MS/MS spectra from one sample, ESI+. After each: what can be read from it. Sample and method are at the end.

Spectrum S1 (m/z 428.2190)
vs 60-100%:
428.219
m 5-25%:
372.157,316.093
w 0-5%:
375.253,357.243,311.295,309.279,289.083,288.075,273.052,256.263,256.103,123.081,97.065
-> No confident match or formula. RT = 574 s

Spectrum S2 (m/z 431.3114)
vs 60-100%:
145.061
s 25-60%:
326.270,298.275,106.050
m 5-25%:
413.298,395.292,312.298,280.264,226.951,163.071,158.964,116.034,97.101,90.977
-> C22H43N2O6+; most likely C22H42N2O6 as [M+H]+. No structure assigned. Likely class: Carboxylic acids and derivatives. Estimated probability 0.98. RT = 611 s.
Fragment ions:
  97.101 = C7H13+
  106.050 = C3H8NO3+
  116.034 = C4H6NO3+
  145.061 = C5H9N2O3+
  163.071 = C5H11N2O4+
  280.264 = C18H34NO+
  298.275 = C18H36NO2+
  326.270 = C19H36NO3+
Possible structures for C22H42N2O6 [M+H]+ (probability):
  30% N-3-hydroxy-13-methyl-hexadecanoyl glycyl-serine, CC(C)CCCCCCCCCCCC(O)CC(=O)NCC(=O)NC(CO)C(=O)O
  3% CCCCCCCCCCCCCCC(O)CC(=O)NCC(=O)NC(CO)C(=O)O (in silico)
  3% CCCC(C)CCCCCCCCCC(O)CC(=O)NCC(=O)NC(CO)C(=O)O
  64% not listed

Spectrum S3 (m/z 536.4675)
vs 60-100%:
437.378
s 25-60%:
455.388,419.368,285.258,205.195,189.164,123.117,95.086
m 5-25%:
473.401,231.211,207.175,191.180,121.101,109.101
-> Best ion formula, uncertain: C33H62NO4+. Estimated probability 0.78. RT = 609 s.
Fragment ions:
  95.086 = C7H11+
  109.101 = C8H13+
  121.101 = C9H13+
  123.117 = C9H15+
  189.164 = C14H21+
  191.180 = C14H23+
  205.195 = C15H25+
  207.175 = C14H23O+
  231.211 = C17H27+
  285.258 = C21H33+
  419.368 = C31H47+
  437.378 = C31H49O+ loss of C2H13NO3
  455.388 = C31H51O2+ loss of C2H11NO2

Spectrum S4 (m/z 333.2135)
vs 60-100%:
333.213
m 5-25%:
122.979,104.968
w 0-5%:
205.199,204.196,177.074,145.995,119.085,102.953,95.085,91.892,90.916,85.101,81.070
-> No annotation. RT = 624 s

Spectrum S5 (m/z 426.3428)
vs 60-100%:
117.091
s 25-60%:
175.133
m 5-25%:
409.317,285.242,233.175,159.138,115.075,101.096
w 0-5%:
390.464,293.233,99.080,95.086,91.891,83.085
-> C21H48NO7+; most likely C21H44O7 as [M+NH4]+. No structure assigned. Likely class: Organooxygen compounds. Estimated probability 0.98. RT = 556 s.
Fragment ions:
  101.096 = C6H13O+
  115.075 = C6H11O2+
  117.091 = C6H13O2+
  159.138 = C9H19O2+
  175.133 = C9H19O3+
  233.175 = C12H25O4+
  409.317 = C21H45O7+ loss of NH3
Possible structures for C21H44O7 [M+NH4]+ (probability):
  14% CC(O)COC(C)COC(C)COC(C)COC(C)COC(C)COC(C)C (in silico)
  6% CC(C)OC(C)COC(C)COC(C)COC(C)COC(C)COC(C)CO
  5% CCCOCC(C)OCC(C)OCC(C)OCC(C)OCC(C)OCC(C)O (in silico)
  3% CCCOC(C)COC(C)COC(C)COC(C)COC(C)COC(C)CO (in silico)
  72% not listed

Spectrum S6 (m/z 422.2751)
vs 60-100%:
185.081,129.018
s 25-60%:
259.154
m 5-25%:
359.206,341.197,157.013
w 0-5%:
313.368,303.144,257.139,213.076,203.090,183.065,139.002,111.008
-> C20H40NO8+; most likely C20H36O8 as [M+NH4]+. No structure assigned. Likely class: Carboxylic acids and derivatives. Estimated probability 0.99. RT = 556 s.
Fragment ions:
  111.008 = C5H3O3+
  129.018 = C5H5O4+
  157.013 = C6H5O5+
  185.081 = C9H13O4+
  259.154 = C13H23O5+
  341.197 = C18H29O6+ loss of C2H11NO2
  359.206 = C18H31O7+ loss of C2H9NO

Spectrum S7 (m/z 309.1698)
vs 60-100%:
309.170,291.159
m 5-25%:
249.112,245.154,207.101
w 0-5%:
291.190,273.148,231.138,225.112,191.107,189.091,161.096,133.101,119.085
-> C17H25O5+; most likely C17H24O5 as [M+H]+. No structure assigned. Estimated probability 0.98. RT = 544 s.
Fragment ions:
  119.085 = C9H11+
  189.091 = C12H13O2+
  191.107 = C12H15O2+
  207.101 = C12H15O3+
  225.112 = C12H17O4+ loss of C5H8O
  231.138 = C15H19O2+ loss of C2H6O3
  245.154 = C16H21O2+ loss of CH2O2 + H2O
  249.112 = C14H17O4+ loss of C3H8O
  273.148 = C17H21O3+ loss of 2 H2O
  291.159 = C17H23O4+ loss of H2O
  309.170 = C17H25O5+ precursor

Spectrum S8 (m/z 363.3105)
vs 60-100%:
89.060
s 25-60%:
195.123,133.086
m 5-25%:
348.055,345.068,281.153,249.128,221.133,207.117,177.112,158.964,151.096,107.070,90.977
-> C20H43O5+; most likely C20H42O5 as [M+H]+. No structure assigned. Likely class: Organooxygen compounds. Estimated probability 0.95. RT = 640 s.
Fragment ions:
  107.070 = C4H11O3+
  151.096 = C6H15O4+
  195.123 = C8H19O5+
Possible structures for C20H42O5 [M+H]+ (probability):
  30% 3,6,9,12-Tetraoxatetracosan-1-ol, CCCCCCCCCCCCOCCOCCOCCOCCO
  3% 2-[2-[2-[2-(3-methylundecoxy)ethoxy]ethoxy]ethoxy]ethanol, CCCCCCCCC(C)CCOCCOCCOCCOCCO
  3% 2-[2-[2-(2-dodecan-2-yloxyethoxy)ethoxy]ethoxy]ethanol, CCCCCCCCCCC(C)OCCOCCOCCOCCO
  64% not listed

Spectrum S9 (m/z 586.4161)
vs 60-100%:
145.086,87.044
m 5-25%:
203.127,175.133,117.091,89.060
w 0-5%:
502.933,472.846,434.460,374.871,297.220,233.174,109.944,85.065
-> C28H60NO11+; most likely C28H56O11 as [M+NH4]+. No structure assigned. Estimated probability 0.91. RT = 575 s.
Fragment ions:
  87.044 = C4H7O2+
  89.060 = C4H9O2+
  117.091 = C6H13O2+
  145.086 = C7H13O3+
  175.133 = C9H19O3+
  203.127 = C10H19O4+

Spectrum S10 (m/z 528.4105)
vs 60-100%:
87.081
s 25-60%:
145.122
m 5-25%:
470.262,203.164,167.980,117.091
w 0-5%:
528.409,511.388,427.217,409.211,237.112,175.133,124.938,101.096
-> C26H58NO9+; most likely C26H54O9 as [M+NH4]+. No structure assigned. Likely class: Organooxygen compounds. Estimated probability 0.93. RT = 581 s.
Fragment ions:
  87.081 = C5H11O+
  101.096 = C6H13O+
  117.091 = C6H13O2+
  145.122 = C8H17O2+
  203.164 = C11H23O3+
  528.409 = C26H58NO9+ precursor
Possible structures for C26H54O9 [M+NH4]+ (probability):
  34% CCOCC(C)OCC(C)OCC(C)OCC(C)OCC(C)OCC(C)OCC(C)OCC(C)O
  11% CCOC(C)COC(C)COC(C)COC(C)COC(C)COC(C)COC(C)COC(C)CO
  4% CCC(C)C(O)OCCCOCCCOCCCOCCCOCCCOCCCOCCCO
  51% not listed

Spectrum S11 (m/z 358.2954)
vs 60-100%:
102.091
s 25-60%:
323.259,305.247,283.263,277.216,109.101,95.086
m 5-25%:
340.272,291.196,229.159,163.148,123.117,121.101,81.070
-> Composition C20H40NO4+; not identified further. Estimated probability 0.94. RT = 601 s.
Fragment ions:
  81.070 = C6H9+
  95.086 = C7H11+
  109.101 = C8H13+
  121.101 = C9H13+
  123.117 = C9H15+
  163.148 = C12H19+
  277.216 = C18H29O2+ loss of C2H11NO2
  283.263 = C18H35O2+ loss of C2H5NO2
  323.259 = C20H35O3+ loss of H2O + NH3

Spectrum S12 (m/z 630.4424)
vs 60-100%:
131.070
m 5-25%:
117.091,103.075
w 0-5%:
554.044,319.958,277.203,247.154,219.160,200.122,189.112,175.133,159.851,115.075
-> C30H64NO12+; most likely C30H60O12 as [M+NH4]+. No structure assigned. Estimated probability 0.96. RT = 536 s.
Fragment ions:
  103.075 = C5H11O2+
  117.091 = C6H13O2+
  131.070 = C6H11O3+
  175.133 = C9H19O3+
  189.112 = C9H17O4+
Possible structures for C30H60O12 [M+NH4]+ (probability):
  9% CC(O)COC(C)COC(C)COC(C)COC(C)COC(C)COC(C)COC(C)COC(C)COC(C)C(=O)O (in silico)
  6% CC(O)COC(C)COC(C)COC(C)COC(C)COC(C)COC(C)COC(C)COC(C)COCCC(=O)O
  85% not listed

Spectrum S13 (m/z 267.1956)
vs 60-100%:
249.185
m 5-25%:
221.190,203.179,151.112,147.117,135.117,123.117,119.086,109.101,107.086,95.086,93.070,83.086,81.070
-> Composition C16H27O3+; not identified further. Estimated probability 1.00. RT = 568 s.
Fragment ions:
  81.070 = C6H9+
  83.086 = C6H11+
  93.070 = C7H9+
  95.086 = C7H11+
  107.086 = C8H11+
  109.101 = C8H13+
  119.086 = C9H11+
  123.117 = C9H15+
  135.117 = C10H15+
  147.117 = C11H15+
  151.112 = C10H15O+
  203.179 = C15H23+ loss of CH2O2 + H2O
  221.190 = C15H25O+ loss of CH2O2
  249.185 = C16H25O2+ loss of H2O

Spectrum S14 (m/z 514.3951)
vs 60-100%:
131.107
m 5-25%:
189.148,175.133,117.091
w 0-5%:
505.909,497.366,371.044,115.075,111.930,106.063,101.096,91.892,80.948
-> C25H56NO9+; most likely C25H52O9 as [M+NH4]+. No structure assigned. Likely class: Organooxygen compounds. Estimated probability 0.92. RT = 550 s.
Fragment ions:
  101.096 = C6H13O+
  117.091 = C6H13O2+
  131.107 = C7H15O2+
  175.133 = C9H19O3+
  189.148 = C10H21O3+

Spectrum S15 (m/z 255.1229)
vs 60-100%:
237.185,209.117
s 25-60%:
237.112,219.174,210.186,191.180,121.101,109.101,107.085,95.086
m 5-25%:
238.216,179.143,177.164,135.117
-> C13H19O5+; most likely C13H18O5 as [M+H]+. No structure assigned. Estimated probability 0.97. RT = 550 s.
Fragment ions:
  95.086 = C7H11+
  107.085 = C8H11+
  109.101 = C8H13+
  121.101 = C9H13+
  135.117 = C10H15+
  209.117 = C12H17O3+ loss of CH2O2
  237.112 = C13H17O4+ loss of H2O

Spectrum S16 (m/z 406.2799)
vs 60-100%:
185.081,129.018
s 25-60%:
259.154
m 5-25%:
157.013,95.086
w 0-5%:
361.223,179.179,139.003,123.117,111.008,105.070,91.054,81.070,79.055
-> C20H40NO7+; most likely C20H36O7 as [M+NH4]+. No structure assigned. Likely class: Carboxylic acids and derivatives. Estimated probability 0.98. RT = 627 s.
Fragment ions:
  95.086 = C7H11+
  111.008 = C5H3O3+
  129.018 = C5H5O4+
  157.013 = C6H5O5+
  185.081 = C9H13O4+
  259.154 = C13H23O5+
Possible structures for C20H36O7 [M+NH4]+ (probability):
  28% CCCCCCOC(=O)C(O)(CC(=O)OCCCC)CC(=O)OCCCC
  15% CCCCCCOC(=O)CC(O)(CC(=O)OCCCC)C(=O)OCCCC (in silico)
  4% tributyl 2-ethoxypropane-1,2,3-tricarboxylate, CCCCOC(=O)CC(CC(=O)OCCCC)(OCC)C(=O)OCCCC
  53% not listed

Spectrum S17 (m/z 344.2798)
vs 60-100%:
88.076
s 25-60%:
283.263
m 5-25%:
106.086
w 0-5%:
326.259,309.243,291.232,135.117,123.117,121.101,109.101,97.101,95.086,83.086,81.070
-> Composition C19H38NO4+; not identified further. Estimated probability 1.00. RT = 595 s.
Fragment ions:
  283.263 = C18H35O2+ loss of CH3NO2

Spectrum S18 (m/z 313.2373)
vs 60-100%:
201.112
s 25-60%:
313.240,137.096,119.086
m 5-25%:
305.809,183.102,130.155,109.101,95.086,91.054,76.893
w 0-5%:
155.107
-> C18H33O4+; most likely C18H32O4 as [M+H]+. No structure assigned. Estimated probability 0.95. RT = 634 s.
Fragment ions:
  91.054 = C7H7+
  95.086 = C7H11+
  109.101 = C8H13+
  119.086 = C9H11+
  137.096 = C9H13O+
  155.107 = C9H15O2+
  183.102 = C10H15O3+
  201.112 = C10H17O4+
  313.240 = C18H33O4+ precursor

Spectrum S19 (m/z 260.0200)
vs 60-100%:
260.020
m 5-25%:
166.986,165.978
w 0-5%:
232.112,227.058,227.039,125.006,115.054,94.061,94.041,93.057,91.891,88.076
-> C13H10NOS2+; most likely C13H9NOS2 as [M+H]+. No structure assigned. Likely class: Benzothiazoles. Estimated probability 0.98. RT = 561 s.
Fragment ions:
  115.054 = C9H7+
  125.006 = C6H5OS+
  165.978 = C7H4NS2+ loss of C6H6O
  166.986 = C7H5NS2+•
  260.020 = C13H10NOS2+ precursor
Possible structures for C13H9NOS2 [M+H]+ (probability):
  31% 4-(1,3-benzothiazol-2-ylsulfanyl)phenol, Oc1ccc(Sc2nc3ccccc3s2)cc1
  5% 2-(1,3-benzothiazol-2-ylsulfanyl)phenol, Oc1ccccc1Sc1nc2ccccc2s1
  64% not listed

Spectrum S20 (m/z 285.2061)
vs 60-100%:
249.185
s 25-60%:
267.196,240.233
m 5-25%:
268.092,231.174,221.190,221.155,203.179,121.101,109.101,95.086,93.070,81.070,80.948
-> Composition C16H29O4+; not identified further. Estimated probability 1.00. RT = 568 s.
Fragment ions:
  81.070 = C6H9+
  93.070 = C7H9+
  95.086 = C7H11+
  109.101 = C8H13+
  121.101 = C9H13+
  203.179 = C15H23+ loss of CH6O4
  221.155 = C14H21O2+ loss of C2H8O2
  221.190 = C15H25O+ loss of CH2O2 + H2O
  231.174 = C16H23O+ loss of 3 H2O
  249.185 = C16H25O2+ loss of 2 H2O
  267.196 = C16H27O3+ loss of H2O

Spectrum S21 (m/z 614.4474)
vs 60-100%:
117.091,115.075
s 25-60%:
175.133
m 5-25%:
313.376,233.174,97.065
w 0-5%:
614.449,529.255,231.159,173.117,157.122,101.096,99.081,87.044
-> C30H64NO11+; most likely C30H60O11 as [M+NH4]+. No structure assigned. Likely class: Organooxygen compounds. Estimated probability 0.96. RT = 553 s.
Fragment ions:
  97.065 = C6H9O+
  101.096 = C6H13O+
  115.075 = C6H11O2+
  117.091 = C6H13O2+
  175.133 = C9H19O3+
  233.174 = C12H25O4+
  614.449 = C30H64NO11+ precursor
Possible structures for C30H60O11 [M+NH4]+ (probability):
  14% CC(O)COC(C)COC(C)COC(C)COC(C)COC(C)COC(C)COC(C)COC(C)COCC1CO1 (in silico)
  3% CC(CO)OCC(C)OCC(C)OCC(C)OCC(C)OCC(C)OCC(C)OCC(C)OCC(C)OCC1CO1 (in silico)
  83% not listed

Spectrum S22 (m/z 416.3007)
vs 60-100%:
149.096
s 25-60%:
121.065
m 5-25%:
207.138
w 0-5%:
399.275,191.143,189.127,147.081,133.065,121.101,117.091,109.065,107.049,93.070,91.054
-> Best ion formula, uncertain: C22H42NO6+. Estimated probability 0.67. RT = 600 s.
Fragment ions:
  121.065 = C8H9O+
  149.096 = C10H13O+
  207.138 = C13H19O2+

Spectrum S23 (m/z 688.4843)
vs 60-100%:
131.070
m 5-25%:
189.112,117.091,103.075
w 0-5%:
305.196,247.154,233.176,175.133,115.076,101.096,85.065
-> C33H70NO13+; most likely C33H66O13 as [M+NH4]+. No structure assigned. Estimated probability 0.98. RT = 564 s.
Fragment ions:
  103.075 = C5H11O2+
  117.091 = C6H13O2+
  131.070 = C6H11O3+
  175.133 = C9H19O3+
  189.112 = C9H17O4+
Possible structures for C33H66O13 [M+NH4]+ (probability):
  12% CC(O)COC(C)COC(C)COC(C)COC(C)COC(C)COC(C)COC(C)COC(C)COC(C)COC(C)C(=O)O (in silico)
  6% CC(O)COC(C)COC(C)COC(C)COC(C)COC(C)COC(C)COC(C)COC(C)COC(C)COCCC(=O)O
  82% not listed

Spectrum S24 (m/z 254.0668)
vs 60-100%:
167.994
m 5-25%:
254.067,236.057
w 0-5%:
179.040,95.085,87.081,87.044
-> C12H16NOS2+; most likely C12H15NOS2 as [M+H]+. No structure assigned. Likely class: Benzothiazoles. Estimated probability 0.98. RT = 557 s.
Fragment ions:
  87.081 = C5H11O+
  167.994 = C7H6NS2+ loss of C5H10O
  236.057 = C12H14NS2+ loss of H2O
  254.067 = C12H16NOS2+ precursor

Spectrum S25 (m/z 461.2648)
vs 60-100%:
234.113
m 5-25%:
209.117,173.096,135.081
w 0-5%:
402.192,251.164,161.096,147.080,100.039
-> C25H37N2O6+; most likely C25H33NO6 as [M+NH4]+. No structure assigned. Likely class: Benzene and substituted derivatives. Estimated probability 0.93. RT = 560 s.
Fragment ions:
  135.081 = C9H11O+
  173.096 = C12H13O+
  209.117 = C12H17O3+
  234.113 = C13H16NO3+
Possible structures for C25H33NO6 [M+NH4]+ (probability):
  20% CC(C)OCC(O)COc1ccc(C(C)(C)c2ccc(OCC3CNC(=O)O3)cc2)cc1 (in silico)
  80% not listed

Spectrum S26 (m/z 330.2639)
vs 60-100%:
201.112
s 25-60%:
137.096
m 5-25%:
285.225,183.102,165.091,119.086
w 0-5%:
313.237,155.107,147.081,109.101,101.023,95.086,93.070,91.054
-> Composition C18H36NO4+; not identified further. Estimated probability 1.00. RT = 634 s.
Fragment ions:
  101.023 = C4H5O3+
  119.086 = C9H11+
  137.096 = C9H13O+
  165.091 = C10H13O2+
  201.112 = C10H17O4+

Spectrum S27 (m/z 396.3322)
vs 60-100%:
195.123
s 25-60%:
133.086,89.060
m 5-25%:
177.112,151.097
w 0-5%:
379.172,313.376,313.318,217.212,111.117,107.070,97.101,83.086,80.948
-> C20H46NO6+; most likely C20H42O6 as [M+NH4]+. No structure assigned. Estimated probability 0.92. RT = 524 s.
Fragment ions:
  89.060 = C4H9O2+
  133.086 = C6H13O3+
  151.097 = C6H15O4+
  177.112 = C8H17O4+
  195.123 = C8H19O5+
Possible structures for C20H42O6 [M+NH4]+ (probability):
  11% OCCCCCCCCCCCCOCCOCCOCCOCCO
  3% CCCCCCCCCCCC(O)OCCOCCOCCOCCO (in silico)
  86% not listed

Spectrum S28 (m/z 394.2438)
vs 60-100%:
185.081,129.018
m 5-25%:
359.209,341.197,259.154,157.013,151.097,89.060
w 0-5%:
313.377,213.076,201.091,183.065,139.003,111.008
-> C18H36NO8+; most likely C18H32O8 as [M+NH4]+. No structure assigned. Likely class: Carboxylic acids and derivatives. Estimated probability 0.99. RT = 558 s.
Fragment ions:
  89.060 = C4H9O2+
  111.008 = C5H3O3+
  129.018 = C5H5O4+
  151.097 = C6H15O4+
  157.013 = C6H5O5+
  185.081 = C9H13O4+
  213.076 = C10H13O5+
  259.154 = C13H23O5+

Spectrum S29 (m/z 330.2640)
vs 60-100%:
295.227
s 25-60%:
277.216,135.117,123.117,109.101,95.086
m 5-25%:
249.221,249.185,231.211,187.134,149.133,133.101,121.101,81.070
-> Composition C18H36NO4+; not identified further. Estimated probability 1.00. RT = 565 s.
Fragment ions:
  81.070 = C6H9+
  95.086 = C7H11+
  109.101 = C8H13+
  121.101 = C9H13+
  123.117 = C9H15+
  133.101 = C10H13+
  135.117 = C10H15+
  149.133 = C11H17+
  187.134 = C10H19O3+
  231.211 = C17H27+ loss of CH9NO4
  249.185 = C16H25O2+ loss of C2H11NO2
  249.221 = C17H29O+ loss of CH7NO3
  277.216 = C18H29O2+ loss of 2 H2O + NH3
  295.227 = C18H31O3+ loss of H2O + NH3

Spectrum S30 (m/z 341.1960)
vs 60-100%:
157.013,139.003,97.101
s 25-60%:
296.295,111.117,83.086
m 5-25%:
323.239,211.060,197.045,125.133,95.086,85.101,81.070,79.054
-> Composition C18H29O6+; not identified further. Estimated probability 0.97. RT = 602 s.
Fragment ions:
  79.054 = C6H7+
  81.070 = C6H9+
  83.086 = C6H11+
  85.101 = C6H13+
  95.086 = C7H11+
  97.101 = C7H13+
  111.117 = C8H15+
  125.133 = C9H17+
  157.013 = C6H5O5+
  197.045 = C9H9O5+
  211.060 = C10H11O5+

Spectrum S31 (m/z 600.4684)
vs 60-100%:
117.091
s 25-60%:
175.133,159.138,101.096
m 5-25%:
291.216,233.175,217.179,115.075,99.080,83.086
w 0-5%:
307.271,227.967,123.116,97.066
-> C30H66NO10+; most likely C30H62O10 as [M+NH4]+. No structure assigned. Likely class: Organooxygen compounds. Estimated probability 0.95. RT = 619 s.
Fragment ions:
  83.086 = C6H11+
  99.080 = C6H11O+
  101.096 = C6H13O+
  115.075 = C6H11O2+
  117.091 = C6H13O2+
  123.116 = C9H15+
  159.138 = C9H19O2+
  175.133 = C9H19O3+
  217.179 = C12H25O3+
  233.175 = C12H25O4+
  291.216 = C15H31O5+
Possible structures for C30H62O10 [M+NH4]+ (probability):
  12% CC(O)COC(C)COC(C)COC(C)COC(C)COC(C)COC(C)COC(C)COC(C)COC(C)C (in silico)
  88% not listed

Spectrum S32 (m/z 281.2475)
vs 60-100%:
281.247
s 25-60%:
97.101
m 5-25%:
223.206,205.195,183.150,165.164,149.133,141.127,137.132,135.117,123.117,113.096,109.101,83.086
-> Composition C18H33O2+; not identified further. Estimated probability 0.99. RT = 637 s.
Fragment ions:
  83.086 = C6H11+
  97.101 = C7H13+
  109.101 = C8H13+
  113.096 = C7H13O+
  123.117 = C9H15+
  135.117 = C10H15+
  137.132 = C10H17+
  141.127 = C9H17O+
  149.133 = C11H17+
  165.164 = C12H21+
  205.195 = C15H25+ loss of C3H8O2
  223.206 = C15H27O+ loss of C3H6O
  281.247 = C18H33O2+ precursor

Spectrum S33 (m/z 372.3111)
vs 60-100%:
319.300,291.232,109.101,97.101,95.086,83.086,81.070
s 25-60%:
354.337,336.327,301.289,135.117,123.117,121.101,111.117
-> Composition C21H42NO4+; not identified further. Likely class: Fatty Acyls. Estimated probability 1.00. RT = 615 s.
Fragment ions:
  81.070 = C6H9+
  83.086 = C6H11+
  95.086 = C7H11+
  97.101 = C7H13+
  109.101 = C8H13+
  111.117 = C8H15+
  121.101 = C9H13+
  123.117 = C9H15+
  135.117 = C10H15+
  291.232 = C19H31O2+ loss of C2H11NO2

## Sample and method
Source given for the study: Ocean Environmental Samples
MS platform: Q Exactive
Study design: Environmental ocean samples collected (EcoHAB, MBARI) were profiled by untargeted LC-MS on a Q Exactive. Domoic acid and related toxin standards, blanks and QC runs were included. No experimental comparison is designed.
This injection: method: Q Exactive
Data set: 220420 EcoHABMBARI0421 EnvMetabOrbi
